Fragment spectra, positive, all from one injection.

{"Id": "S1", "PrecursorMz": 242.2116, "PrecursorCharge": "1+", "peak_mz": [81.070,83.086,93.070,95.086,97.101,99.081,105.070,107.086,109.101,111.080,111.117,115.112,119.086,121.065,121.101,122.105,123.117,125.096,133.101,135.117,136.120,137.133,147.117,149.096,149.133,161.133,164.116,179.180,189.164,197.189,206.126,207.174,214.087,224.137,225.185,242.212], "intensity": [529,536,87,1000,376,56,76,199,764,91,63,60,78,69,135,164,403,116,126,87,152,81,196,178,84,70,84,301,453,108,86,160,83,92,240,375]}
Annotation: Ion formula C14H28NO2+; adduct and structure open. (p = 1.00). RT 499 s.
Fragment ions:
- 81.070: C6H9+ (C8H19NO2 lost)
- 83.086: C6H11+ (C8H17NO2 lost)
- 93.070: C7H9+ (C7H19NO2 lost)
- 95.086: C7H11+ (C7H17NO2 lost)
- 97.101: C7H13+ (C7H15NO2 lost)
- 99.081: C6H11O+ (C8H17NO lost)
- 105.070: C8H9+ (C6H19NO2 lost)
- 107.086: C8H11+ (C6H17NO2 lost)
- 109.101: C8H13+ (C6H15NO2 lost)
- 111.080: C7H11O+ (C7H17NO lost)
- 111.117: C8H15+ (C6H13NO2 lost)
- 115.112: C7H15O+ (C7H13NO lost)
- 119.086: C9H11+ (C5H17NO2 lost)
- 121.065: C8H9O+ (C6H19NO lost)
- 121.101: C9H13+ (C5H15NO2 lost)
- 123.117: C9H15+ (C5H13NO2 lost)
- 125.096: C8H13O+ (C6H15NO lost)
- 133.101: C10H13+ (C4H15NO2 lost)
- 137.133: C10H17+ (C4H11NO2 lost)
- 147.117: C11H15+ (C3H13NO2 lost)
- 149.133: C11H17+ (C3H11NO2 lost)
- 161.133: C12H17+ (C2H11NO2 lost)
- 179.180: C13H23+ (CH5NO2 lost)
- 189.164: C14H21+ (2 H2O + NH3 lost)
- 197.189: C13H25O+ (CH3NO lost)
- 207.174: C14H23O+ (H2O + NH3 lost)
- 225.185: C14H25O2+ (NH3 lost)
- 242.212: C14H28NO2+ (precursor)

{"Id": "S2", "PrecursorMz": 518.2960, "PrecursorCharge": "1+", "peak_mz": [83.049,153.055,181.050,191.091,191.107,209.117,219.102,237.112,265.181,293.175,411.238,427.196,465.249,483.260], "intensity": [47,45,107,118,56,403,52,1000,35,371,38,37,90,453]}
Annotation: Likely formula C25H40O10 ([M+NH4]+, ion C25H44NO10+). (p = 0.90). RT 499 s.
Fragment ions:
- 83.049: C5H7O+
- 153.055: C8H9O3+
- 181.050: C9H9O4+
- 191.091: C8H15O5+
- 191.107: C12H15O2+
- 209.117: C12H17O3+
- 219.102: C13H15O3+
- 237.112: C13H17O4+
- 293.175: C17H25O4+
- 465.249: C25H37O8+ (2 H2O + NH3 lost)
- 483.260: C25H39O9+ (H2O + NH3 lost)

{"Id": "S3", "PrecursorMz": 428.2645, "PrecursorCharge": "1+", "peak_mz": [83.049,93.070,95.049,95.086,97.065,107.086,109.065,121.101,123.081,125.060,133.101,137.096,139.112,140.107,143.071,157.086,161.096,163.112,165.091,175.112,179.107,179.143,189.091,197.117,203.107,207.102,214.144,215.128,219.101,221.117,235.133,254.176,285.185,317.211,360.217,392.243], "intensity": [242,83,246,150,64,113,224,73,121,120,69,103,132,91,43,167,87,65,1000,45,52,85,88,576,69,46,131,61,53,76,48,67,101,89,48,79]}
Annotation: Ion formula C22H38NO7+; adduct and structure open. (p = 1.00). RT 500 s.
Fragment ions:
- 83.049: C5H7O+
- 93.070: C7H9+
- 95.049: C6H7O+
- 95.086: C7H11+
- 97.065: C6H9O+
- 107.086: C8H11+
- 109.065: C7H9O+
- 121.101: C9H13+
- 123.081: C8H11O+
- 125.060: C7H9O2+
- 133.101: C10H13+
- 137.096: C9H13O+
- 139.112: C9H15O+
- 140.107: C8H14NO+
- 143.071: C7H11O3+
- 157.086: C8H13O3+
- 161.096: C11H13O+
- 163.112: C11H15O+
- 165.091: C10H13O2+
- 175.112: C12H15O+
- 179.107: C11H15O2+
- 179.143: C12H19O+
- 189.091: C12H13O2+
- 197.117: C11H17O3+
- 203.107: C13H15O2+
- 207.102: C12H15O3+
- 214.144: C11H20NO3+
- 215.128: C11H19O4+
- 219.101: C13H15O3+
- 221.117: C13H17O3+
- 235.133: C14H19O3+ (C8H19NO4 lost)
- 254.176: C14H24NO3+ (C8H14O4 lost)
- 285.185: C19H25O2+ (C3H13NO5 lost)
- 317.211: C20H29O3+ (C2H9NO4 lost)
- 360.217: C21H30NO4+ (CH8O3 lost)
- 392.243: C22H34NO5+ (2 H2O lost)

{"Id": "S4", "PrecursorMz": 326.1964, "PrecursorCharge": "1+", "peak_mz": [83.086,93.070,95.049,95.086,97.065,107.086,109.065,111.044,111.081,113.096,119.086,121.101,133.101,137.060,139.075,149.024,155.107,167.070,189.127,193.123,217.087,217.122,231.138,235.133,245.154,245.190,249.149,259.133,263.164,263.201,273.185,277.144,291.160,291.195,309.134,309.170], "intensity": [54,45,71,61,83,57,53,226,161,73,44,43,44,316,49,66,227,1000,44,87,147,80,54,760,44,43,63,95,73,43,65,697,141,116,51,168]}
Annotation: Ion formula C17H28NO5+; adduct and structure open. (p = 0.99). RT 500 s.
Fragment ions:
- 83.086: C6H11+
- 93.070: C7H9+
- 95.049: C6H7O+
- 95.086: C7H11+
- 97.065: C6H9O+
- 107.086: C8H11+
- 109.065: C7H9O+
- 111.044: C6H7O2+
- 111.081: C7H11O+
- 113.096: C7H13O+
- 119.086: C9H11+
- 121.101: C9H13+
- 133.101: C10H13+ (C7H15NO5 lost)
- 137.060: C8H9O2+ (C9H19NO3 lost)
- 139.075: C8H11O2+ (C9H17NO3 lost)
- 149.024: C8H5O3+ (C9H23NO2 lost)
- 155.107: C9H15O2+ (C8H13NO3 lost)
- 167.070: C9H11O3+ (C8H17NO2 lost)
- 189.127: C13H17O+ (C4H11NO4 lost)
- 193.123: C12H17O2+ (C5H11NO3 lost)
- 217.122: C14H17O2+ (C3H11NO3 lost)
- 231.138: C15H19O2+ (C2H9NO3 lost)
- 235.133: C14H19O3+ (C3H9NO2 lost)
- 245.154: C16H21O2+ (CH7NO3 lost)
- 249.149: C15H21O3+ (C2H7NO2 lost)
- 259.133: C16H19O3+ (CH9NO2 lost)
- 263.164: C16H23O3+ (CH5NO2 lost)
- 277.144: C16H21O4+ (CH7NO lost)
- 291.160: C17H23O4+ (H2O + NH3 lost)
- 309.170: C17H25O5+ (NH3 lost)

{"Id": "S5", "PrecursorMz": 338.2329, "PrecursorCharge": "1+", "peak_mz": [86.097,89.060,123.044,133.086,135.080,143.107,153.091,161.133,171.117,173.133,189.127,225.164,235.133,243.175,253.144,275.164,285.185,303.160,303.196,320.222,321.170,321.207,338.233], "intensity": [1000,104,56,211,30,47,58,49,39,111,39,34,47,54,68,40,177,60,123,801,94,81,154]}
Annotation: Ion formula C19H32NO4+; adduct and structure open. (p = 0.99). RT 500 s.
Fragment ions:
- 86.097: C5H12N+
- 123.044: C7H7O2+
- 143.107: C8H15O2+ (C11H17NO2 lost)
- 153.091: C9H13O2+ (C10H19NO2 lost)
- 161.133: C12H17+ (C7H15NO4 lost)
- 173.133: C13H17+ (C6H15NO4 lost)
- 235.133: C14H19O3+ (C5H13NO lost)
- 243.175: C17H23O+ (C2H9NO3 lost)
- 253.144: C14H21O4+ (C5H11N lost)
- 275.164: C17H23O3+ (C2H9NO lost)
- 285.185: C19H25O2+ (2 H2O + NH3 lost)
- 303.196: C19H27O3+ (H2O + NH3 lost)
- 320.222: C19H30NO3+ (H2O lost)
- 321.207: C19H29O4+ (NH3 lost)
- 338.233: C19H32NO4+ (precursor)

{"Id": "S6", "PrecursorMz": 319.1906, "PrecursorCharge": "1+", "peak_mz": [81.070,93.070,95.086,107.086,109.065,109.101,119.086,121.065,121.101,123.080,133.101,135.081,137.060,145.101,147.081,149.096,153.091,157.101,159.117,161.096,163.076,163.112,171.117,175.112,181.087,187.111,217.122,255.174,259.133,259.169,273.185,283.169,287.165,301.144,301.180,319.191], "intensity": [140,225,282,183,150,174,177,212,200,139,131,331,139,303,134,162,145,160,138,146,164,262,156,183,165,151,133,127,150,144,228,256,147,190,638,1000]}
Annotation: Ion formula C19H27O4+; adduct and structure open. (p = 1.00). RT 501 s.
Fragment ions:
- 81.070: C6H9+
- 93.070: C7H9+
- 95.086: C7H11+
- 107.086: C8H11+
- 109.065: C7H9O+
- 109.101: C8H13+
- 119.086: C9H11+
- 121.065: C8H9O+ (C11H18O3 lost)
- 121.101: C9H13+ (C10H14O4 lost)
- 123.080: C8H11O+ (C11H16O3 lost)
- 133.101: C10H13+ (C9H14O4 lost)
- 135.081: C9H11O+ (C10H16O3 lost)
- 137.060: C8H9O2+ (C11H18O2 lost)
- 145.101: C11H13+ (C8H14O4 lost)
- 147.081: C10H11O+ (C9H16O3 lost)
- 149.096: C10H13O+ (C9H14O3 lost)
- 153.091: C9H13O2+ (C10H14O2 lost)
- 157.101: C12H13+ (C7H14O4 lost)
- 159.117: C12H15+ (C7H12O4 lost)
- 161.096: C11H13O+ (C8H14O3 lost)
- 163.076: C10H11O2+ (C9H16O2 lost)
- 163.112: C11H15O+ (C8H12O3 lost)
- 171.117: C13H15+ (C6H12O4 lost)
- 175.112: C12H15O+ (C7H12O3 lost)
- 181.087: C10H13O3+ (C9H14O lost)
- 187.111: C13H15O+ (C6H12O3 lost)
- 217.122: C14H17O2+ (C5H10O2 lost)
- 255.174: C18H23O+ (CH2O2 + H2O lost)
- 259.133: C16H19O3+ (C3H8O lost)
- 259.169: C17H23O2+ (C2H4O2 lost)
- 273.185: C18H25O2+ (CH2O2 lost)
- 283.169: C19H23O2+ (2 H2O lost)
- 287.165: C18H23O3+ (CH4O lost)
- 301.180: C19H25O3+ (H2O lost)
- 319.191: C19H27O4+ (precursor)

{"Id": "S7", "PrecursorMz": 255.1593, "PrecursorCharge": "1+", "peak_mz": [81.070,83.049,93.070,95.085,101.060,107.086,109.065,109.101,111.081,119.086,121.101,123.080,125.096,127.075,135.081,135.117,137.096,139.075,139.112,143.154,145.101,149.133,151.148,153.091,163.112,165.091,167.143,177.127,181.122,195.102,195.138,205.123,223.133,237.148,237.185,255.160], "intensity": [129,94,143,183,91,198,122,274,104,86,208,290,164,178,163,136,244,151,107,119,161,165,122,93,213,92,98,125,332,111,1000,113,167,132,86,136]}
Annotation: Likely formula C14H22O4 ([M+H]+, ion C14H23O4+). (p = 0.83). RT 501 s.
Fragment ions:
- 81.070: C6H9+ (C8H14O4 lost)
- 83.049: C5H7O+ (C9H16O3 lost)
- 93.070: C7H9+ (C7H14O4 lost)
- 95.085: C7H11+ (C7H12O4 lost)
- 101.060: C5H9O2+ (C9H14O2 lost)
- 107.086: C8H11+ (C6H12O4 lost)
- 109.065: C7H9O+ (C7H14O3 lost)
- 109.101: C8H13+ (C6H10O4 lost)
- 111.081: C7H11O+ (C7H12O3 lost)
- 119.086: C9H11+ (C5H12O4 lost)
- 121.101: C9H13+ (C5H10O4 lost)
- 123.080: C8H11O+ (C6H12O3 lost)
- 125.096: C8H13O+ (C6H10O3 lost)
- 127.075: C7H11O2+ (C7H12O2 lost)
- 135.081: C9H11O+ (C5H12O3 lost)
- 135.117: C10H15+ (C4H8O4 lost)
- 137.096: C9H13O+ (C5H10O3 lost)
- 139.075: C8H11O2+ (C6H12O2 lost)
- 139.112: C9H15O+ (C5H8O3 lost)
- 145.101: C11H13+ (C3H10O4 lost)
- 149.133: C11H17+ (C3H6O4 lost)
- 151.148: C11H19+ (C3H4O4 lost)
- 153.091: C9H13O2+ (C5H10O2 lost)
- 163.112: C11H15O+ (C3H8O3 lost)
- 165.091: C10H13O2+ (C4H10O2 lost)
- 167.143: C11H19O+ (C3H4O3 lost)
- 177.127: C12H17O+ (C2H6O3 lost)
- 181.122: C11H17O2+ (C3H6O2 lost)
- 195.102: C11H15O3+ (C3H8O lost)
- 195.138: C12H19O2+ (C2H4O2 lost)
- 205.123: C13H17O2+ (CH6O2 lost)
- 223.133: C13H19O3+ (CH4O lost)
- 237.148: C14H21O3+ (H2O lost)
- 255.160: C14H23O4+ (precursor)

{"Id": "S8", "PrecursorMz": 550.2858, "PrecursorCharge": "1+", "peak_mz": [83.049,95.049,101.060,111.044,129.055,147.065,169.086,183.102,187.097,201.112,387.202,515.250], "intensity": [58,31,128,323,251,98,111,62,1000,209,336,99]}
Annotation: Likely formula C25H40O12 ([M+NH4]+, ion C25H44NO12+). Class: Carboxylic acids and derivatives. (p = 0.95). RT 502 s.
Fragment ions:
- 83.049: C5H7O+
- 101.060: C5H9O2+
- 111.044: C6H7O2+
- 129.055: C6H9O3+
- 147.065: C6H11O4+
- 169.086: C9H13O3+
- 183.102: C10H15O3+
- 187.097: C9H15O4+
- 201.112: C10H17O4+
- 387.202: C19H31O8+ (C6H13NO4 lost)
- 515.250: C25H39O11+ (H2O + NH3 lost)

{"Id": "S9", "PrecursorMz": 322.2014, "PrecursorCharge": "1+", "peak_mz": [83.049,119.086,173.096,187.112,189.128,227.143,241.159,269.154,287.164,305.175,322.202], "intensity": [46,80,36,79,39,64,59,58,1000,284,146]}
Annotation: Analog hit: Psilostachyin B | C=C1C(=O)OC2C1CCC(C)=C1CCC(=O)OC12C | [M+NH4]+ | delta +42.0470 | +C3H6. (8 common, 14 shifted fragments) Formula C18H24O4, [M+NH4]+. The formula is firmer than the structure. RT 503 s.
Fragment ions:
- 119.086: C9H11+
- 187.112: C13H15O+ (C5H13NO3 lost)
- 189.128: C13H17O+ (C5H11NO3 lost)
- 227.143: C16H19O+ (C2H9NO3 lost)
- 241.159: C17H21O+ (CH7NO3 lost)
- 269.154: C18H21O2+ (2 H2O + NH3 lost)
- 287.164: C18H23O3+ (H2O + NH3 lost)
- 305.175: C18H25O4+ (NH3 lost)
- 322.202: C18H28NO4+ (precursor)

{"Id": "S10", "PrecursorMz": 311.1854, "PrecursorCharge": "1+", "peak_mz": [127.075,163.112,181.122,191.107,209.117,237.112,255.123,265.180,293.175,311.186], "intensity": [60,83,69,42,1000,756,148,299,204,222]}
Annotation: Ion formula C17H27O5+; adduct and structure open. (p = 0.94). RT 504 s.
Fragment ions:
- 127.075: C7H11O2+ (C10H16O3 lost)
- 163.112: C11H15O+ (C6H12O4 lost)
- 181.122: C11H17O2+ (C6H10O3 lost)
- 191.107: C12H15O2+ (C5H12O3 lost)
- 209.117: C12H17O3+ (C5H10O2 lost)
- 237.112: C13H17O4+ (C4H10O lost)
- 255.123: C13H19O5+ (C4H8 lost)
- 265.180: C16H25O3+ (CH2O2 lost)
- 293.175: C17H25O4+ (H2O lost)
- 311.186: C17H27O5+ (precursor)

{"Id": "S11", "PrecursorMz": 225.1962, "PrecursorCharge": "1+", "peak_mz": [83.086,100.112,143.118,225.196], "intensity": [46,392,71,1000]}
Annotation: [M+H]+ of C13H24N2O: Dicyclohexylurea, O=C(NC1CCCCC1)NC1CCCCC1. Class: Organic carbonic acids and derivatives. (p = 0.98). RT 505 s.
Fragment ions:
- 83.086: C6H11+ (*C1CCCCC1)
- 100.112: C6H14N+ (*NC1CCCCC1)
- 143.118: C7H15N2O+ (*NC(=O)NC1CCCCC1)
- 225.196: C13H25N2O+ (precursor)
Chance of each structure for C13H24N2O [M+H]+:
- Dicyclohexylurea, O=C(NC1CCCCC1)NC1CCCCC1 0.98
- none of these 0.02

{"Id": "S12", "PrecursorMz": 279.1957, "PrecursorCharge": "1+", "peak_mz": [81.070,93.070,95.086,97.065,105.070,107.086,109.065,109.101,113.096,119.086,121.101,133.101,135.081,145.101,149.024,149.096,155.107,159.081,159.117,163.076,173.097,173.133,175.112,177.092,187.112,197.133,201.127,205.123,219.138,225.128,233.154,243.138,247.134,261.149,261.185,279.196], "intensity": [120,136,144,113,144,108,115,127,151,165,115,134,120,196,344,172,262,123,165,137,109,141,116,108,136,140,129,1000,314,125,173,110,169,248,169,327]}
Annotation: Ion formula C17H27O3+; adduct and structure open. (p = 1.00). RT 507 s.
Fragment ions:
- 81.070: C6H9+ (C11H18O3 lost)
- 93.070: C7H9+ (C10H18O3 lost)
- 95.086: C7H11+ (C10H16O3 lost)
- 97.065: C6H9O+ (C11H18O2 lost)
- 105.070: C8H9+ (C9H18O3 lost)
- 107.086: C8H11+ (C9H16O3 lost)
- 109.065: C7H9O+ (C10H18O2 lost)
- 109.101: C8H13+ (C9H14O3 lost)
- 113.096: C7H13O+ (C10H14O2 lost)
- 119.086: C9H11+ (C8H16O3 lost)
- 121.101: C9H13+ (C8H14O3 lost)
- 133.101: C10H13+ (C7H14O3 lost)
- 135.081: C9H11O+ (C8H16O2 lost)
- 145.101: C11H13+ (C6H14O3 lost)
- 149.096: C10H13O+ (C7H14O2 lost)
- 155.107: C9H15O2+ (C8H12O lost)
- 159.117: C12H15+ (C5H12O3 lost)
- 163.076: C10H11O2+ (C7H16O lost)
- 173.133: C13H17+ (C4H10O3 lost)
- 175.112: C12H15O+ (C5H12O2 lost)
- 177.092: C11H13O2+ (C6H14O lost)
- 197.133: C15H17+ (C2H10O3 lost)
- 201.127: C14H17O+ (C3H10O2 lost)
- 205.123: C13H17O2+ (C4H10O lost)
- 219.138: C14H19O2+ (C3H8O lost)
- 233.154: C15H21O2+ (C2H6O lost)
- 261.185: C17H25O2+ (H2O lost)
- 279.196: C17H27O3+ (precursor)

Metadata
Source given for the study: Ocean Environmental Samples
Acquired on: Q Exactive
Method: Q Exactive LC-MS
Dataset: 220420 PlumesBlooms EnvMetabOrbi
Keywords: Ocean
Accession: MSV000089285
